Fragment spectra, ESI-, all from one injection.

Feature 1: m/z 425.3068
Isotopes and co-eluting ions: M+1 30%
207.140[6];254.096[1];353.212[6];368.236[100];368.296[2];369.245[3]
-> Likely formula C28H42O3 ([M-H]-, ion C28H41O3-). (p = 0.81). Eluted at 41 s. CE 77.
Assigned peaks: 368.236 = C24H32O3-• | 353.212 = C23H29O3- | 207.140 = C13H19O2-
Candidates for C28H42O3 [M-H]-, with the chance of each: 11% CC(C)(C)c1cc(O)cc(C(C)(C)C)c1Oc1c(C(C)(C)C)cc(O)cc1C(C)(C)C | 8% CC(C)(C)c1cc(Oc2cc(C(C)(C)C)c(O)c(C(C)(C)C)c2)cc(C(C)(C)C)c1O | 4% CC(C)(C)c1cc(Oc2cc(C(C)(C)C)c(O)cc2C(C)(C)C)c(C(C)(C)C)cc1O | 4% 3,5-dibutyl-4-(2,6-dibutyl-4-hydroxyphenoxy)phenol, CCCCc1cc(O)cc(CCCC)c1Oc1c(CCCC)cc(O)cc1CCCC | 73% other

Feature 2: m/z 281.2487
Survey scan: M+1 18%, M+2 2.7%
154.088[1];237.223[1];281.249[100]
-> Ion formula C18H33O2-; adduct and structure open. May be an in-source fragment. (p = 0.97). Eluted at 43 s. CE 77.
Assigned peaks: 281.249 = precursor | 237.223 = C16H29O-

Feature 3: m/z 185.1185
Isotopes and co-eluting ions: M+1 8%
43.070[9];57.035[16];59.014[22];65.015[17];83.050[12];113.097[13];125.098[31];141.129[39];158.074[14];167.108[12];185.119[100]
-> Ion formula C10H17O3-; adduct and structure open. (p = 1.00). Eluted at 94 s. CE 77.
Assigned peaks: 185.119 = precursor | 167.108 = C10H15O2- | 141.129 = C9H17O- | 125.098 = C8H13O- | 113.097 = C7H13O- | 83.050 = C5H7O- | 59.014 = C2H3O2- | 57.035 = C3H5O-

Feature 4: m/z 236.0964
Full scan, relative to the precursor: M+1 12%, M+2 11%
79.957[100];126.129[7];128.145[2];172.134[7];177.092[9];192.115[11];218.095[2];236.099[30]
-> Likely formula C9H19NO4S ([M-H]-, ion C9H18NO4S-). (p = 0.97). Eluted at 95 s. CE 77.
Assigned peaks: 236.099 = precursor | 172.134 = C9H18NO2- | 126.129 = C8H16N-
Candidates for C9H19NO4S [M-H]-, with the chance of each: 11% (dibutylamino)-oxomethanesulfonic acid, CCCCN(CCCC)C(=O)S(=O)(=O)O | 89% other

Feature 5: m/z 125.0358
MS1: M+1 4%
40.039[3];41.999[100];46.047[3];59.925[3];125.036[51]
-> Ion formula C5H5N2O2-; adduct and structure open. (p = 1.00). Eluted at 98 s. CE 77.
Assigned peaks: 125.036 = precursor | 41.999 = CNO-
Candidates for C5H6N2O2 [M-H]-, with the chance of each: 48% Thymine, Cc1cnc(O)nc1O | 5% 6-methyl-1H-pyrimidine-2,4-dione, Cc1cc(=O)[nH]c(=O)[nH]1 | 5% 2-methylimidazole-2-carboxylic acid, CC1(C(=O)O)N=CC=N1 | 42% other

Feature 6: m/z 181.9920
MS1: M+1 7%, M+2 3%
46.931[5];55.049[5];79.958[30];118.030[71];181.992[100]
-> Likely formula C7H5NO3S ([M-H]-, ion C7H4NO3S-). (p = 0.97). Eluted at 100 s. CE 77.
Assigned peaks: 181.992 = precursor | 118.030 = C7H4NO-

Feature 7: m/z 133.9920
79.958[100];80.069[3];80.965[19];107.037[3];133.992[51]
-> Likely formula C3H5NO3S ([M-H]-, ion C3H4NO3S-). (p = 0.91). Eluted at 103 s. CE 77.
Assigned peaks: 133.992 = precursor | 80.965 = HO3S-

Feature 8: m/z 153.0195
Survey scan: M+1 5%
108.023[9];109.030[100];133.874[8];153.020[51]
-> Likely formula C7H6O4 ([M-H]-, ion C7H5O4-). (p = 0.93). Eluted at 194 s. CE 77.
Assigned peaks: 153.020 = precursor | 109.030 = C6H5O2-
Candidates for C7H6O4 [M-H]-, with the chance of each: 36% 2,5-dihydroxybenzoic acid, O=C(O)c1cc(O)ccc1O | 11% 2,4-Dihydroxybenzoic acid, O=C(O)c1ccc(O)cc1O | 53% other

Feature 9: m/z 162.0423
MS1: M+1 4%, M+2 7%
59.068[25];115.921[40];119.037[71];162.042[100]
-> Likely formula C6H5N5O ([M-H]-, ion C6H4N5O-). (p = 0.96). Eluted at 206 s. CE 77.
Assigned peaks: 162.042 = precursor | 119.037 = C5H3N4-
Candidates for C6H5N5O [M-H]-, with the chance of each: 41% Pterin, Nc1nc(O)c2nccnc2n1 | 5% 6-imino-1-methylpurin-2-one, CN1C(=N)C2=NC=NC2=NC1=O | 54% other

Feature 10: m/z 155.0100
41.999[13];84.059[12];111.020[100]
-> Likely formula C5H4N2O4 ([M-H]-, ion C5H3N2O4-). (p = 0.98). Eluted at 338 s. CE 77.
Assigned peaks: 111.020 = C4H3N2O2- | 41.999 = CNO-
Candidates for C5H4N2O4 [M-H]-, with the chance of each: 36% Orotic acid, O=C(O)c1cc(O)nc(O)n1 | 6% 1H-pyrazole-3,5-dicarboxylic acid, O=C(O)c1cc(C(=O)O)[nH]n1 | 4% 2,4-dihydroxypyrimidine-5-carboxylic acid, O=C(O)c1c[nH]c(=O)[nH]c1=O | 54% other

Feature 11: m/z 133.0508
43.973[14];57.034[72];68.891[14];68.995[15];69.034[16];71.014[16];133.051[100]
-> Ion formula C5H9O4-; adduct and structure open. (p = 1.00). Eluted at 362 s. CE 77.
Assigned peaks: 133.051 = precursor | 71.014 = C3H3O2- | 69.034 = C4H5O- | 57.034 = C3H5O-
Candidates for C4H8O2 [M+HCOO]-, with the chance of each: 30% 4-Hydroxy-2-butanone, CC(=O)CCO | 70% other

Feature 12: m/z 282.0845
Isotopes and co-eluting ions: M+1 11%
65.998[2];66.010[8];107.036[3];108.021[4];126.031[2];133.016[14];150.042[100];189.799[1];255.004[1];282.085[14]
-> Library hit: Guanosine; C10H13N5O5; [M-H]-; N=c1nc(O)c2ncn(C3OC(CO)C(O)C3O)c2[nH]1. Eluted at 371 s. CE 77.
Assigned peaks: 282.085 = precursor | 150.042 = C5H4N5O- | 126.031 = C4H4N3O2- | 108.021 = C4H2N3O- | 107.036 = C4H3N4-

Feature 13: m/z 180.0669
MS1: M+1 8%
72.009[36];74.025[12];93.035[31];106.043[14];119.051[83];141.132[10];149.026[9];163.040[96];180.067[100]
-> Tyrosine, C9H11NO3, [M-H]-, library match (level 2). SMILES NC(Cc1ccc(O)cc1)C(=O)O. Eluted at 452 s. CE 77.
Assigned peaks: 180.067 = precursor | 163.040 = C9H7O3- | 119.051 = C8H7O- | 106.043 = C7H6O-• | 93.035 = C6H5O- | 74.025 = C2H4NO2- glycinate | 72.009 = C2H2NO2-

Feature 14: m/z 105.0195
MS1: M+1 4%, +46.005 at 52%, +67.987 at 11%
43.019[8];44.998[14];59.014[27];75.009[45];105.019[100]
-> Ion formula C3H5O4-; adduct and structure open. (p = 1.00). Eluted at 473 s. CE 77.
Assigned peaks: 105.019 = precursor | 75.009 = C2H3O3- | 59.014 = C2H3O2- | 44.998 = CHO2- | 43.019 = C2H3O-

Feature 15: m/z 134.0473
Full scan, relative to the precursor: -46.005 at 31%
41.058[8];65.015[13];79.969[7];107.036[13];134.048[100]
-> Ion formula C5H4N5-; adduct and structure open. (p = 1.00). Eluted at 496 s. CE 77.
Assigned peaks: 134.048 = precursor | 107.036 = C4H3N4- | 65.015 = C3HN2-

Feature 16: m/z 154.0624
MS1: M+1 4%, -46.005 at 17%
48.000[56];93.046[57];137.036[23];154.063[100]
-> Ion formula C6H8N3O2-; adduct and structure open. (p = 1.00). Eluted at 609 s. CE 77.
Assigned peaks: 154.063 = precursor | 137.036 = C6H5N2O2- | 93.046 = C5H5N2-

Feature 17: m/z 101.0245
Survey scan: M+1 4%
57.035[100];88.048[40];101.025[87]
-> Likely formula C4H6O3 ([M-H]-, ion C4H5O3-). (p = 0.90). Eluted at 727 s. CE 77.
Assigned peaks: 101.025 = precursor | 57.035 = C3H5O-
Candidates for C4H6O3 [M-H]-, with the chance of each: 8% Acetoacetic acid, CC(=O)CC(=O)O | 8% 2-Oxobutyric acid, CCC(=O)C(=O)O | 7% Succinic acid semialdehyde, O=CCCC(=O)O | 4% 3-hydroxy-2-methylprop-2-enoic acid, CC(=CO)C(=O)O | 73% other

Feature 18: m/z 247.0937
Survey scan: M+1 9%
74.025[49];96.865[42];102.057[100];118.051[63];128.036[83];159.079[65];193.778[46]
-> Ion formula C9H15N2O6-; adduct and structure open. (p = 1.00). Eluted at 736 s. CE 77.
Assigned peaks: 159.079 = C6H11N2O3- | 128.036 = C5H6NO3- | 118.051 = C4H8NO3- | 102.057 = C4H8NO2- | 74.025 = C2H4NO2-

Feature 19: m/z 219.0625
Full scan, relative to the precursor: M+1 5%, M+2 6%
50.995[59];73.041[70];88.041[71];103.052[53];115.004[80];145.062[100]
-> Ion formula C7H11N2O6-; adduct and structure open. (p = 1.00). Eluted at 772 s. CE 77.
Assigned peaks: 145.062 = C5H9N2O3- | 115.004 = C4H3O4- | 103.052 = C3H7N2O2- | 88.041 = C3H6NO2- | 73.041 = C2H5N2O-

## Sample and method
MS platform: Thermo Orbitrap Exploris 240
Run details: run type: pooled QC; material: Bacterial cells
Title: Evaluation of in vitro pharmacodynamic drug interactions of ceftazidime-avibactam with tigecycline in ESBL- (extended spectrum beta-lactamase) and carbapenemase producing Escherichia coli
